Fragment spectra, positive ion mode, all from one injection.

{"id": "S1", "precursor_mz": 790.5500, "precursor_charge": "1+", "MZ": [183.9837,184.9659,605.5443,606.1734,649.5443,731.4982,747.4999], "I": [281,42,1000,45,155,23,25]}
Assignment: phosphatidylserine; PS 36:1; C42H80NO10P; [M+H]+. Eluted at 3635 s.
Fragment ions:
605.5443 C39H73O4+

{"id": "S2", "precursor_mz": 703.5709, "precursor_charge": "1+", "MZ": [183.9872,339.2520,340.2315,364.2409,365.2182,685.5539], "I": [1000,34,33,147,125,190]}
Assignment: Not annotated. Eluted at 3644 s.

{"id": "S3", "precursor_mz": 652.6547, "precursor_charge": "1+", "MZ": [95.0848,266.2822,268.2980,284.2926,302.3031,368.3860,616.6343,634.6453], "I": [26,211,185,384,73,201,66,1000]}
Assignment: C42H85NO3, seen as [M+H]+: Cer 42:0;O2. Only the total of carbons and double bonds is known. Eluted at 3715 s.
Fragment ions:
634.6453 C42H84NO2+ (loss of H2O)
616.6343 C42H82NO+ (loss of 2 H2O)
368.3860 C24H50NO+
302.3031 C18H40NO2+
284.2926 C18H38NO+
268.2980 C18H38N+
266.2822 C18H36N+
95.0848 C7H11+

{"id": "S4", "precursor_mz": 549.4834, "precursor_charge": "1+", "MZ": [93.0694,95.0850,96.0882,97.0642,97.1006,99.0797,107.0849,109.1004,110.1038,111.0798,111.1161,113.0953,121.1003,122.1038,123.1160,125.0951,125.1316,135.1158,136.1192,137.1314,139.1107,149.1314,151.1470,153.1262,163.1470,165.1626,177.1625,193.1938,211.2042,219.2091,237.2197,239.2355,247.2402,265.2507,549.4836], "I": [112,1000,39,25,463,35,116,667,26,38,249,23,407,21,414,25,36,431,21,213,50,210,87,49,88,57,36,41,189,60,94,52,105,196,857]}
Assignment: The ion is C35H65O4+. Likely class: Glycerolipids. Eluted at 4051 s.
Fragment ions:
549.4836 precursor
265.2507 C18H33O+
247.2402 C18H31+
239.2355 C16H31O+
237.2197 C16H29O+
219.2091 C16H27+
211.2042 C14H27O+
193.1938 C14H25+
165.1626 C12H21+
163.1470 C12H19+
153.1262 C10H17O+
151.1470 C11H19+
149.1314 C11H17+
139.1107 C9H15O+
137.1314 C10H17+
135.1158 C10H15+
123.1160 C9H15+
121.1003 C9H13+
111.1161 C8H15+
109.1004 C8H13+
107.0849 C8H11+
97.1006 C7H13+
95.0850 C7H11+
93.0694 C7H9+

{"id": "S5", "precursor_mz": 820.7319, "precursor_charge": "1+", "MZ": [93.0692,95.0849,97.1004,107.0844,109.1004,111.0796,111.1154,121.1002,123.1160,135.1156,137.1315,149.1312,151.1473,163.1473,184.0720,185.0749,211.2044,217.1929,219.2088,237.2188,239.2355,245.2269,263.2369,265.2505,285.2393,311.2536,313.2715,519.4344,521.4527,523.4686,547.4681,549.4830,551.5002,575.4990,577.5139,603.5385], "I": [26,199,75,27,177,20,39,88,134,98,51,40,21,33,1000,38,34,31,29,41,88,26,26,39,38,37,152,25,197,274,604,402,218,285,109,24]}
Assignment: Lipid: TG 48:2 (C51H94O6, [M+NH4]+). Only the total of carbons and double bonds is known. Eluted at 4016 s.
Fragment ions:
577.5139 C37H69O4+
575.4990 C37H67O4+
551.5002 C35H67O4+
549.4830 C35H65O4+
547.4681 C35H63O4+
523.4686 C33H63O4+
521.4527 C33H61O4+
313.2715 C19H37O3+
239.2355 C16H31O+
237.2188 C16H29O+
137.1315 C10H17+
135.1156 C10H15+
123.1160 C9H15+
121.1002 C9H13+
109.1004 C8H13+
97.1004 C7H13+
95.0849 C7H11+

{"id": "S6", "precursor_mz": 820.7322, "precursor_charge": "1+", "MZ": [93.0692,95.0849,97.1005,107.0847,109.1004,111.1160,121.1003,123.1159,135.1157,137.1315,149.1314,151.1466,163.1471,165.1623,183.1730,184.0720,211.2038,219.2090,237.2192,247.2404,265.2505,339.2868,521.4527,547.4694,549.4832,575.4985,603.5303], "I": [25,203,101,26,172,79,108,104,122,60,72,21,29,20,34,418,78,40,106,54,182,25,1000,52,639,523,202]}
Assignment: triacylglycerol; TG 48:2; C51H94O6; [M+NH4]+. Only the total of carbons and double bonds is known. Eluted at 3950 s.
Fragment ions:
603.5303 C39H71O4+
575.4985 C37H67O4+
549.4832 C35H65O4+
547.4694 C35H63O4+
521.4527 C33H61O4+
265.2505 C18H33O+
247.2404 C18H31+
237.2192 C16H29O+
219.2090 C16H27+
211.2038 C14H27O+
149.1314 C11H17+
137.1315 C10H17+
135.1157 C10H15+
123.1159 C9H15+
121.1003 C9H13+
111.1160 C8H15+
109.1004 C8H13+
97.1005 C7H13+
95.0849 C7H11+

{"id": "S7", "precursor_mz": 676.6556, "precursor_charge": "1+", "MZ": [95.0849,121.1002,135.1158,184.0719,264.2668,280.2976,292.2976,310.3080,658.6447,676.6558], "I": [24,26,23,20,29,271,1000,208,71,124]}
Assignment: Ion C44H86NO3+, likely [M+H]+ of C44H85NO3; structure open. Eluted at 3610 s.
Fragment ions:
676.6558 precursor
658.6447 C44H84NO2+ (loss of H2O)
310.3080 C20H40NO+
292.2976 C20H38N+
280.2976 C19H38N+

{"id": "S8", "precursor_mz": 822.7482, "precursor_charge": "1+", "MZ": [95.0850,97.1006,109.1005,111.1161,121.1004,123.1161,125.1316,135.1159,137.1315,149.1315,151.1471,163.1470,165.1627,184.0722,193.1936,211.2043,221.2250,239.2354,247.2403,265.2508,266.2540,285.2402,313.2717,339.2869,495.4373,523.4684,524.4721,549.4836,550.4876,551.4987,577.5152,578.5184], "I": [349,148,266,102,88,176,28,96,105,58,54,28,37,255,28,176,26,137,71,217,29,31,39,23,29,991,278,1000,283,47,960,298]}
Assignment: Level 3: TG 48:1 | C51H96O6 | [M+NH4]+. Sum composition; the individual chains are not resolved. Eluted at 4049 s.
Fragment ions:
577.5152 C37H69O4+
551.4987 C35H67O4+
549.4836 C35H65O4+
523.4684 C33H63O4+
265.2508 C18H33O+
247.2403 C18H31+
239.2354 C16H31O+
211.2043 C14H27O+
151.1471 C11H19+
149.1315 C11H17+
137.1315 C10H17+
135.1159 C10H15+
123.1161 C9H15+
121.1004 C9H13+
111.1161 C8H15+
109.1005 C8H13+
97.1006 C7H13+
95.0850 C7H11+

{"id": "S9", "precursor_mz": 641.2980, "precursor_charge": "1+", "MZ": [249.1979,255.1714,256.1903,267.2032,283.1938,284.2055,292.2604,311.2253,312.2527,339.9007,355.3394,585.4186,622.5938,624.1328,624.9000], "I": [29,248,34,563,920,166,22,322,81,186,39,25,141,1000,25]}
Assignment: Unassigned. Eluted at 3744 s.

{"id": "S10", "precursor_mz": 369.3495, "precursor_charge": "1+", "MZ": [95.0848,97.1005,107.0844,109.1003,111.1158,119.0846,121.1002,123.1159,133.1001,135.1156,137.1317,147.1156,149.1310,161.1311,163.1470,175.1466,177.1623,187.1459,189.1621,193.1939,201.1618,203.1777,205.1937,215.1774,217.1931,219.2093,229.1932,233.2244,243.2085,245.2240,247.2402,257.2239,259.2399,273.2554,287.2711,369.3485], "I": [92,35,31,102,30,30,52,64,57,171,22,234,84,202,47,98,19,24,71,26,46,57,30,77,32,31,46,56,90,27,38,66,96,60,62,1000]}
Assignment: The ion is C27H45+. Eluted at 4327 s.
Fragment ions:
369.3485 precursor
287.2711 C21H35+ (loss of C6H10)
273.2554 C20H33+ (loss of C7H12)
259.2399 C19H31+
257.2239 C19H29+
247.2402 C18H31+
245.2240 C18H29+
243.2085 C18H27+
233.2244 C17H29+
229.1932 C17H25+
219.2093 C16H27+
217.1931 C16H25+
215.1774 C16H23+
205.1937 C15H25+
203.1777 C15H23+
201.1618 C15H21+
193.1939 C14H25+
189.1621 C14H21+
187.1459 C14H19+
177.1623 C13H21+
175.1466 C13H19+
163.1470 C12H19+
161.1311 C12H17+
149.1310 C11H17+
147.1156 C11H15+
137.1317 C10H17+
135.1156 C10H15+
133.1001 C10H13+
123.1159 C9H15+
121.1002 C9H13+
119.0846 C9H11+
111.1158 C8H15+
109.1003 C8H13+
107.0844 C8H11+
97.1005 C7H13+
95.0848 C7H11+

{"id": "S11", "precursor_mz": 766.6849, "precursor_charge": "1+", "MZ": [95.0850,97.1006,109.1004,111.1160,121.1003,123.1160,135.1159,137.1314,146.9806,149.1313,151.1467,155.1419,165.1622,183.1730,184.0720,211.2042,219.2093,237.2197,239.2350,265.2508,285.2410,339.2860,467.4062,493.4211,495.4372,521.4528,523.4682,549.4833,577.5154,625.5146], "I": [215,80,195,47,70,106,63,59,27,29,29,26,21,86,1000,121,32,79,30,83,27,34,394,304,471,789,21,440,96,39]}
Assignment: Lipid: TG 44:1 (C47H88O6, [M+NH4]+). Sum composition; the individual chains are not resolved. Eluted at 3864 s.
Fragment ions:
577.5154 C37H69O4+
549.4833 C35H65O4+
521.4528 C33H61O4+
495.4372 C31H59O4+
493.4211 C31H57O4+
467.4062 C29H55O4+
265.2508 C18H33O+
237.2197 C16H29O+
211.2042 C14H27O+
183.1730 C12H23O+
137.1314 C10H17+
135.1159 C10H15+
123.1160 C9H15+
121.1003 C9H13+
111.1160 C8H15+
109.1004 C8H13+
97.1006 C7H13+
95.0850 C7H11+

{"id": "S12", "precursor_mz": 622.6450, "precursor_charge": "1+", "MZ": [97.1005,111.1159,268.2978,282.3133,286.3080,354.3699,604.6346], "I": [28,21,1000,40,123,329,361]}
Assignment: Ion C41H84NO2+, likely [M+H]+ of C41H83NO2; structure open. Likely class: Fatty Acyls. Eluted at 3721 s.
Candidates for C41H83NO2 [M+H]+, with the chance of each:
CCCCCCCCCCCCCCCCCCCCCCC(=O)NC(C)C(O)CCCCCCCCCCCCCCC (in silico) 0.19
something else 0.81
Fragment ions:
604.6346 C41H82NO+ (loss of H2O)
354.3699 C23H48NO+
286.3080 C18H40NO+
282.3133 C19H40N+
268.2978 C18H38N+

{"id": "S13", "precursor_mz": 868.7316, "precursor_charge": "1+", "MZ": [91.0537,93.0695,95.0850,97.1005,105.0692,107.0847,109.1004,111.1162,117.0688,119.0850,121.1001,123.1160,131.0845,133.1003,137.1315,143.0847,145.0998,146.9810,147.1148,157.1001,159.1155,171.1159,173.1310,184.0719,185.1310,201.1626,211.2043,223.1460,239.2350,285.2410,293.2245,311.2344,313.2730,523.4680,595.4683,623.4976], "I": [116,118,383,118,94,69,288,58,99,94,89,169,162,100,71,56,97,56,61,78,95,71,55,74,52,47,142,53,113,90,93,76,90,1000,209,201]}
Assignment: Lipid: TG 52:6 (C55H94O6, [M+NH4]+). Only the total of carbons and double bonds is known. Eluted at 3917 s.
Fragment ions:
623.4976 C41H67O4+
595.4683 C39H63O4+
523.4680 C33H63O4+
311.2344 C22H31O+
293.2245 C22H29+
285.2410 C17H33O3+
239.2350 C16H31O+
223.1460 C17H19+
211.2043 C14H27O+
201.1626 C15H21+
185.1310 C14H17+
173.1310 C13H17+
171.1159 C13H15+
159.1155 C12H15+
157.1001 C12H13+
147.1148 C11H15+
145.0998 C11H13+
143.0847 C11H11+
137.1315 C10H17+
133.1003 C10H13+
131.0845 C10H11+
123.1160 C9H15+
121.1001 C9H13+
119.0850 C9H11+
117.0688 C9H9+
111.1162 C8H15+
109.1004 C8H13+
107.0847 C8H11+
105.0692 C8H9+
97.1005 C7H13+
95.0850 C7H11+
93.0695 C7H9+
91.0537 C7H7+

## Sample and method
Organism or sample type: Homo sapiens
Instrument: LTQ Orbitrap Velos
Preparation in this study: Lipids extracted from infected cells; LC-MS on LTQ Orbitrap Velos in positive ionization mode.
This injection: dose: MOI 5; material: cells; time: 24 h post-infection; treatment: icSARS-CoV delta ORF6 mutant infection; strain: 2B4; method: lipidomics, positive ionization, LTQ Orbitrap Velos
Dataset: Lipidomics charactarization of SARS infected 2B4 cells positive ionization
Tags: proteomics
